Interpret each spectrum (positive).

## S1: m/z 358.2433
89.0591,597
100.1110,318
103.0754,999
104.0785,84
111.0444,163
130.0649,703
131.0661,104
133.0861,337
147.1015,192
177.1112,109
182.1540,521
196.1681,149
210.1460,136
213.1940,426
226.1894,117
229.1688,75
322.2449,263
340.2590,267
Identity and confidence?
Ion formula C15H36NO8+; adduct and structure open. Class: Organooxygen compounds. Confidence 1.00. RT 195 s.
Peak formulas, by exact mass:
  89.0591 C4H9O2+
  103.0754 C5H11O2+
  111.0444 C6H7O2+
  133.0861 C6H13O3+
  147.1015 C7H15O3+
  177.1112 C8H17O4+
  182.1540 C11H20NO+
  196.1681 C12H22NO+

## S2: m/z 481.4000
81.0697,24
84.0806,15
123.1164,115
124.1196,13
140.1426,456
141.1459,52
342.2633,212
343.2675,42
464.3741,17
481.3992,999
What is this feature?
Ion formula C28H53N2O4+; adduct and structure open. Class: Fatty Acyls. Confidence 1.00. RT 249 s.
Peak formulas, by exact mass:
  81.0697 C6H9+
  123.1164 C9H15+
  140.1426 C9H18N+
  342.2633 C19H36NO4+
  481.3992 C28H53N2O4+ (precursor)

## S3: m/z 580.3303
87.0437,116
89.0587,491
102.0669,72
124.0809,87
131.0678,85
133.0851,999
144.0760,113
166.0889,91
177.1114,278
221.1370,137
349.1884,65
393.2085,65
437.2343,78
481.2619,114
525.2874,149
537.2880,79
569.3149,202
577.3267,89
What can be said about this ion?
Ion formula C25H51NNaO12+; adduct and structure open. Another ion of the same compound would help confirm this. Confidence 0.92. RT 268 s.
Peak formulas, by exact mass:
  87.0437 C4H7O2+
  89.0587 C4H9O2+
  133.0851 C6H13O3+
  177.1114 C8H17O4+
  221.1370 C10H21O5+
  393.2085 C16H34NaO9+
  437.2343 C18H38NaO10+
  537.2880 C23H46NaO12+

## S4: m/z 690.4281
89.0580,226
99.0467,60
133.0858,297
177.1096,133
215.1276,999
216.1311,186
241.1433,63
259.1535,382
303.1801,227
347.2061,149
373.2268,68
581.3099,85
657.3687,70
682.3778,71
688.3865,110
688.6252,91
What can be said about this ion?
Ion C31H64NO15+, likely [M+NH4]+ of C31H60O15; structure open. Confidence 0.95. RT 278 s.
Peak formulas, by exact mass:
  133.0858 C6H13O3+
  215.1276 C11H19O4+
  241.1433 C13H21O4+
  259.1535 C13H23O5+
  303.1801 C15H27O6+
  347.2061 C17H31O7+
Candidates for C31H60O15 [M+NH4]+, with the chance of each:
  O=C(O)CCCCCCCC(=O)OCCOCCOCCOCCOCCOCCOCCOCCOCCOCCOCCO (in silico): 0.20
  something else: 0.80

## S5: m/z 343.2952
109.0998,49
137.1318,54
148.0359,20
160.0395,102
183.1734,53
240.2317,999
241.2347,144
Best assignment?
Ion formula C19H39N2O3+; adduct and structure open. Class: Carboxylic acids and derivatives. Confidence 1.00. RT 321 s.
Peak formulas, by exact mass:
  109.0998 C8H13+
  137.1318 C10H17+
  183.1734 C12H23O+
  240.2317 C15H30NO+

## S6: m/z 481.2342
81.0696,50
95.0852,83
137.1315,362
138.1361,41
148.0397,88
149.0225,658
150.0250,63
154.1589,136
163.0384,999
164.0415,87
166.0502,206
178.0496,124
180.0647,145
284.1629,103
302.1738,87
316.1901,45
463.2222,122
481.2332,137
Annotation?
Ion C27H33N2O6+, likely [M+H]+ of C27H32N2O6; structure open. Class: Benzene and substituted derivatives. Confidence 0.99. RT 326 s.
Peak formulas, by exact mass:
  81.0696 C6H9+
  95.0852 C7H11+
  137.1315 C10H17+
  148.0397 C8H6NO2+
  149.0225 C8H5O3+
  154.1589 C10H20N+
  163.0384 C9H7O3+
  166.0502 C8H8NO3+
  178.0496 C9H8NO3+
  180.0647 C9H10NO3+
  284.1629 C18H22NO2+
  302.1738 C18H24NO3+
  316.1901 C19H26NO3+
  463.2222 C27H31N2O5+
  481.2332 C27H33N2O6+ (precursor)

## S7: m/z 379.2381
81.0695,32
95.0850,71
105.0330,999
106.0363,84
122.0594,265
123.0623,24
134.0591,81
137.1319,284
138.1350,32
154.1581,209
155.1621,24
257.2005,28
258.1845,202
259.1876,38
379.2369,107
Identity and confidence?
Ion formula C24H31N2O2+; adduct and structure open. Class: Benzene and substituted derivatives. Confidence 1.00. RT 344 s.
Peak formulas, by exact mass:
  95.0850 C7H11+
  105.0330 C7H5O+
  122.0594 C7H8NO+
  134.0591 C8H8NO+
  137.1319 C10H17+
  154.1581 C10H20N+
  258.1845 C17H24NO+
  379.2369 C24H31N2O2+ (precursor)

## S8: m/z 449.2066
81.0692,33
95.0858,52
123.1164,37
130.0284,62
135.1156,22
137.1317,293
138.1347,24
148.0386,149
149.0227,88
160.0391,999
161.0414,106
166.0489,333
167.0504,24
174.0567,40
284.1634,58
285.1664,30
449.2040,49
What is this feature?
Ion C26H29N2O5+, likely [M+H]+ of C26H28N2O5; structure open. Confidence 0.97. RT 350 s.
Peak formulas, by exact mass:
  95.0858 C7H11+
  137.1317 C10H17+
  148.0386 C8H6NO2+
  149.0227 C8H5O3+
  160.0391 C9H6NO2+
  166.0489 C8H8NO3+
  284.1634 C18H22NO2+
  449.2040 C26H29N2O5+ (precursor)

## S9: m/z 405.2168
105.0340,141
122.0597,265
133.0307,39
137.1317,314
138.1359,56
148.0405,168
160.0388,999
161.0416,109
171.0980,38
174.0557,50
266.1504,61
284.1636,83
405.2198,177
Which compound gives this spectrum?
Ion C25H29N2O3+, likely [M+H]+ of C25H28N2O3; structure open. Class: Isoindoles and derivatives. Confidence 0.97. RT 385 s.
Peak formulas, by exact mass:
  105.0340 C7H5O+
  122.0597 C7H8NO+
  137.1317 C10H17+
  160.0388 C9H6NO2+
  284.1636 C18H22NO2+
  405.2198 C25H29N2O3+ (precursor)

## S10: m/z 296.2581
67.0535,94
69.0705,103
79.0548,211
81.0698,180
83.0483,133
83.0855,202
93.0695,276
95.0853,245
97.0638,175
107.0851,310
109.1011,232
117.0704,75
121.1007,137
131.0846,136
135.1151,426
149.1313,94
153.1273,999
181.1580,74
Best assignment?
Ion formula C18H34NO2+; adduct and structure open. Confidence 0.98. RT 399 s.
Peak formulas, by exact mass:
  67.0535 C5H7+
  69.0705 C5H9+
  79.0548 C6H7+
  81.0698 C6H9+
  83.0483 C5H7O+
  83.0855 C6H11+
  93.0695 C7H9+
  95.0853 C7H11+
  97.0638 C6H9O+
  107.0851 C8H11+
  109.1011 C8H13+
  117.0704 C9H9+
  121.1007 C9H13+
  131.0846 C10H11+
  149.1313 C11H17+
  153.1273 C10H17O+
  181.1580 C12H21O+

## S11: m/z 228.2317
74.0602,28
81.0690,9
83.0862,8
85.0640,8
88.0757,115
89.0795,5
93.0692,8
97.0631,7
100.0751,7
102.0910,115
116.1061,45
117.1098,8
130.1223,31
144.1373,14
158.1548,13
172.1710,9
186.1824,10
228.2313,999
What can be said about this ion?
Ion C14H30NO+, likely [M+H]+ of C14H29NO; structure open. Confidence 1.00. RT 427 s.
Peak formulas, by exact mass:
  74.0602 C3H8NO+
  81.0690 C6H9+
  85.0640 C5H9O+
  88.0757 C4H10NO+
  93.0692 C7H9+
  100.0751 C5H10NO+
  102.0910 C5H12NO+
  116.1061 C6H14NO+
  130.1223 C7H16NO+
  144.1373 C8H18NO+
  228.2313 C14H30NO+ (precursor)
Candidates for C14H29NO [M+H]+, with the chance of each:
  Tetradecanamide, CCCCCCCCCCCCCC(N)=O: 0.30
  NN-Dimethyllauramide, CCCCCCCCCCCC(=O)N(C)C: 0.09
  something else: 0.61

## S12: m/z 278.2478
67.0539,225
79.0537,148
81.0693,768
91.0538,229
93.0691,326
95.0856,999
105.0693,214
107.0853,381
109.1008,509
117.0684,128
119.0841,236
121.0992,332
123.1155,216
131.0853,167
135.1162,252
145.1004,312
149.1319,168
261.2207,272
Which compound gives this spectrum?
Ion formula C18H32NO+; adduct and structure open. Confidence 0.98. RT 430 s.
Peak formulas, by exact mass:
  67.0539 C5H7+
  79.0537 C6H7+
  81.0693 C6H9+
  91.0538 C7H7+
  93.0691 C7H9+
  95.0856 C7H11+
  105.0693 C8H9+
  107.0853 C8H11+
  109.1008 C8H13+
  119.0841 C9H11+
  123.1155 C9H15+
  131.0853 C10H11+
  135.1162 C10H15+
  145.1004 C11H13+
  149.1319 C11H17+
  261.2207 C18H29O+

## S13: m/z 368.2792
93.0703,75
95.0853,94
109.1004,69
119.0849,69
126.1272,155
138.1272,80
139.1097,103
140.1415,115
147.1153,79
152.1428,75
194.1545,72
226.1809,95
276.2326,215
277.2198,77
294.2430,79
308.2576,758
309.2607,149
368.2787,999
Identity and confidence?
Ion formula C21H38NO4+; adduct and structure open. Confidence 0.99. RT 432 s.
Peak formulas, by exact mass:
  93.0703 C7H9+
  95.0853 C7H11+
  109.1004 C8H13+
  119.0849 C9H11+
  126.1272 C8H16N+
  138.1272 C9H16N+
  147.1153 C11H15+
  152.1428 C10H18N+
  308.2576 C19H34NO2+
  368.2787 C21H38NO4+ (precursor)

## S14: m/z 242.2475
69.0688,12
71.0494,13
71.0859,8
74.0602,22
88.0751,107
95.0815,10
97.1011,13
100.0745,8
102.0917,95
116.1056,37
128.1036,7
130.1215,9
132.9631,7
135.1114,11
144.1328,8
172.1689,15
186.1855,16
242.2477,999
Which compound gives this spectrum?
Ion C15H32NO+, likely [M+H]+ of C15H31NO; structure open. Confidence 0.97. RT 443 s.
Peak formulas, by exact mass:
  69.0688 C5H9+
  71.0494 C4H7O+
  71.0859 C5H11+
  74.0602 C3H8NO+
  88.0751 C4H10NO+
  97.1011 C7H13+
  100.0745 C5H10NO+
  102.0917 C5H12NO+
  116.1056 C6H14NO+
  130.1215 C7H16NO+
  172.1689 C10H22NO+
  242.2477 C15H32NO+ (precursor)

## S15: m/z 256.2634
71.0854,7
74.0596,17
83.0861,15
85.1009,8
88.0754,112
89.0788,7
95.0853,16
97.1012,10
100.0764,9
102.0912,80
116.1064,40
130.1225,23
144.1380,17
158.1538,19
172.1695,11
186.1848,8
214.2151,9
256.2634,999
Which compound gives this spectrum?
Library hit: Palmitamide; C16H33NO; [M+H]+; CCCCCCCCCCCCCCCC(N)=O. Branching and double-bond position are not determined by this spectrum. Belongs to Lipids and lipid-like molecules / Fatty Acyls. RT 474 s.
Peak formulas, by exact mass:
  71.0854 C5H11+
  74.0596 C3H8NO+
  83.0861 C6H11+
  85.1009 C6H13+
  88.0754 C4H10NO+
  97.1012 C7H13+
  102.0912 C5H12NO+
  116.1064 C6H14NO+
  130.1225 C7H16NO+
  144.1380 C8H18NO+
  158.1538 C9H20NO+
  172.1695 C10H22NO+
  186.1848 C11H24NO+
  256.2634 C16H34NO+ (precursor)

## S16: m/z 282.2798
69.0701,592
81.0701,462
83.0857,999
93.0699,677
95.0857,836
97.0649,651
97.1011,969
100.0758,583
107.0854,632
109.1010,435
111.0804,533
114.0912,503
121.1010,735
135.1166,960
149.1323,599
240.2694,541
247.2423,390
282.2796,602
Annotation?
Ion formula C18H36NO+; adduct and structure open. Class: Fatty Acyls. Confidence 1.00. RT 480 s.
Peak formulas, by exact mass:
  69.0701 C5H9+
  81.0701 C6H9+
  83.0857 C6H11+
  93.0699 C7H9+
  95.0857 C7H11+
  97.0649 C6H9O+
  97.1011 C7H13+
  100.0758 C5H10NO+
  107.0854 C8H11+
  109.1010 C8H13+
  111.0804 C7H11O+
  114.0912 C6H12NO+
  121.1010 C9H13+
  135.1166 C10H15+
  149.1323 C11H17+
  282.2796 C18H36NO+ (precursor)

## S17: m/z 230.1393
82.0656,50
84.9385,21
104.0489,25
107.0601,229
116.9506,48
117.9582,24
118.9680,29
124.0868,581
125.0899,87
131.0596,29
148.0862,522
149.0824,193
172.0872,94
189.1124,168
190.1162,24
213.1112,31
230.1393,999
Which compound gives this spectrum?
Ion formula C12H16N5+; adduct and structure open. Confidence 1.00. RT 732 s.
Peak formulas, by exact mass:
  82.0656 C5H8N+
  104.0489 C7H6N+
  107.0601 C6H7N2+
  124.0868 C6H10N3+
  131.0596 C8H7N2+
  148.0862 C8H10N3+
  149.0824 C7H9N4+
  172.0872 C10H10N3+
  189.1124 C10H13N4+
  230.1393 C12H16N5+ (precursor)

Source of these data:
Source given for the study: Marine Sediment
Instrument: impact
Extract: 50% methanol
Method: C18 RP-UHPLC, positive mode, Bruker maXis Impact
Material: marine reef sediment
Data set: SEED Sediment Samples Dec 2018
